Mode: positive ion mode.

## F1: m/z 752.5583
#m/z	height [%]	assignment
184.0738	100
361.2741	83	C23H37O3+
752.5507	37	C43H79NO7P+ precursor
709.5123	28
362.2760	20
589.5563	17	C39H73O3+
611.5393	17	C41H71O3+
710.5153	15
392.2944	15	C27H38NO+
164.0093	14
120.9642	11
612.5408	10
294.3174	9
573.4857	9	C37H65O4+
203.1797	8	C15H23+
590.5652	8
551.4966	8
697.4814	8
307.3020	8
185.0769	7
146.9802	6
608.5644	6
86.0987	5
269.2265	5	C20H29+
107.0832	5
121.0988	5
Assignment: Ion formula C43H79NO7P+; adduct and structure open. Class: Glycerophospholipids. Eluted at 547 s.

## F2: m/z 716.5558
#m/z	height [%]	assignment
184.0736	100
575.5034	13	C37H67O4+
716.5623	11	C40H79NO7P+ precursor
337.2752	10	C21H37O3+
185.0774	6
576.5060	5
577.5125	5
263.2372	4
338.2784	3
Assignment: ether phosphatidylcholine; PC O-32:2; C40H78NO7P; [M+H]+. Eluted at 560 s.

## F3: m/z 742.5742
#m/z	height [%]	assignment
184.0732	100
603.5353	36	C39H71O4+
604.5378	13
605.5488	9	C39H73O4+
742.5746	9	C42H81NO7P+ precursor
185.0765	6
Assignment: ether phosphatidylcholine; PC O-34:3; C42H80NO7P; [M+H]+. Sum composition; the individual chains are not resolved. Eluted at 566 s.

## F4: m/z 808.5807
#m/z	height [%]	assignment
808.5817	100	C44H84NNaO8P+ precursor
184.0729	77
146.9814	61	C2H5NaO4P+
749.5091	56	C41H75NaO8P+
625.5168	49
750.5152	25
603.5361	21	C39H71O4+
626.5218	20
627.5234	9
604.5399	9
751.5169	6
86.0961	5	C5H12N+
164.9934	4
207.9979	4	C3H8NNaO6P+
465.2410	3
747.4909	3
469.2718	3
Assignment: Ion C44H84NNaO8P+; neutral C44H84NO8P, RDBE 4; structure open. Eluted at 569 s.

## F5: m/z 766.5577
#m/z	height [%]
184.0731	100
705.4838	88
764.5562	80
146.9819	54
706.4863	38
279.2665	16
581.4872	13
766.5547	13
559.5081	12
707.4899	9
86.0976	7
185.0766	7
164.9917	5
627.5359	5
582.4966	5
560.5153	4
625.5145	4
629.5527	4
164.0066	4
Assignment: No annotation. Eluted at 574 s.

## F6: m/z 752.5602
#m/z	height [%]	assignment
184.0734	100
361.2754	28
392.2912	9	C20H43NO4P+
164.0105	9	C4H7NO4P+
694.5038	7
752.5524	7	C43H79NO7P+ precursor
709.5134	6	C41H74O7P+
185.0752	5
362.2721	5
570.5289	4
337.2654	4
589.5551	4	C39H73O3+
203.1830	4
330.2701	4
613.5521	3
611.5544	3
710.5144	3
125.0010	3
Assignment: Ion formula C43H79NO7P+; adduct and structure open. Class: Glycerophospholipids. Eluted at 591 s.

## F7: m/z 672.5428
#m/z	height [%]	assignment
184.0731	100
264.2688	66	C18H34N+
265.2724	13
492.4771	12	C32H62NO2+
282.2781	9	C18H36NO+
252.2682	8	C17H34N+
654.5342	6
474.4663	6	C32H60NO+
185.0784	5
493.4796	4
Assignment: HexCer 18:1;O2/14:0, C38H73NO8, [M+H]+; hexosylceramide by its class-specific fragments. Eluted at 593 s.

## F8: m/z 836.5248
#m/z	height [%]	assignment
695.5037	100	C47H67O4+
696.5053	50
184.0724	15
697.5095	14
354.2773	8	C17H41NO4P+
385.2715	7	C18H42O6P+
131.0845	5	C10H11+
201.1630	5	C15H21+
145.1009	4	C11H13+
119.0864	4
653.5483	4
698.5183	3
695.4116	3
93.0696	3
Assignment: Ion formula C49H75NO8P+; adduct and structure open. Class: Glycerophospholipids. Eluted at 598 s.

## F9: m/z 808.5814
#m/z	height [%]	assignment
808.5828	100	C44H84NNaO8P+ precursor
184.0729	63
146.9809	54	C2H5NaO4P+
749.5099	50	C41H75NaO8P+
625.5167	46
750.5134	24
603.5352	18	C39H71O4+
626.5207	17
751.5173	9
604.5437	7
86.0968	6	C5H12N+
164.9939	4
627.5261	4
207.9984	4	C3H8NNaO6P+
671.5040	4
465.2313	3
672.5007	3
185.0738	2
524.3091	2
605.5407	2
506.3643	2
628.5245	2
466.2428	2
Assignment: Best formula C44H84NO8P as [M+Na]+; not identified further. Eluted at 600 s.

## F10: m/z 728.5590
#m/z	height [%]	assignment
337.2740	100	C21H37O3+
338.2759	25
184.0729	20
392.2936	14
589.5530	12	C39H73O3+
587.5408	10	C39H71O3+
307.3001	9	C21H39O+
588.5424	5
294.3182	5
306.2776	4	C20H36NO+
263.2351	4
339.2840	4
590.5560	4
393.2971	3
Assignment: Ion formula C41H79NO7P+; adduct and structure open. Class: Glycerophospholipids. Eluted at 610 s.

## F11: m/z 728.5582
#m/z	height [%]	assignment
337.2743	100	C21H37O3+
338.2763	24
392.2929	15
307.3004	11	C21H39O+
587.5399	10	C39H71O3+
184.0732	8
589.5582	7
263.2365	6	C18H31O+
339.2820	4
294.3123	4
588.5496	4
121.1007	3
306.2793	3
393.2992	3
Assignment: Ion formula C41H79NO7P+; adduct and structure open. Class: Glycerophospholipids. Eluted at 642 s.

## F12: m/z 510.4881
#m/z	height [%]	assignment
264.2686	100	C18H34N+
265.2721	22
282.2783	16	C18H36NO+
252.2682	11	C17H34N+
508.5820	5
Assignment: Level 3: Cer 18:1;O2/14:0 | C32H63NO3 | [M+H]+. Eluted at 647 s.

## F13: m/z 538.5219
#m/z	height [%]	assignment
264.2689	100	C18H34N+
265.2709	15
282.2799	15	C18H36NO+
252.2691	10	C17H34N+
283.2820	4
426.7939	4
203.0512	3
Assignment: [M+H]+ of Cer 18:1;O2/16:0, C34H67NO3 (rule-based lipid annotation). Eluted at 683 s.

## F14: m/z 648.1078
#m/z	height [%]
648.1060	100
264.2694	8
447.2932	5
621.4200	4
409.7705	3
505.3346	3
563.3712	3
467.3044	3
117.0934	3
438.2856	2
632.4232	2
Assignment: Unknown. Eluted at 685 s.

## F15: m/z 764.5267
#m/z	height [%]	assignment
623.5030	100	C41H67O4+
184.0737	52
624.5054	47
625.5123	14
705.4839	13	C41H70O7P+
146.9819	10
707.4946	6
706.4871	6
239.2375	5	C16H31O+
131.0848	5	C10H11+
313.2700	5
164.0082	4
627.5378	4
385.2736	4	C25H37O3+
279.2662	4
109.1009	4	C8H13+
119.0852	4
354.2806	4
559.5141	3
Assignment: Ion formula C43H75NO8P+; adduct and structure open. Class: Glycerophospholipids. Eluted at 786 s.

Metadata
Source given for the study: food metagenome
Acquired on: maXis
Study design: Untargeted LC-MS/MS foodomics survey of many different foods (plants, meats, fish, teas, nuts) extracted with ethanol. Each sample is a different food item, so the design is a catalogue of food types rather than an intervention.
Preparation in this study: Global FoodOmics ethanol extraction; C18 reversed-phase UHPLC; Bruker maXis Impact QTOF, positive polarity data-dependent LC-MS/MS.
Sample metadata: extract: ethanol; setting: food; method: C18 RP-UHPLC, positive mode, Bruker maXis Impact; food type: Trout_raw; material: small trout
Title: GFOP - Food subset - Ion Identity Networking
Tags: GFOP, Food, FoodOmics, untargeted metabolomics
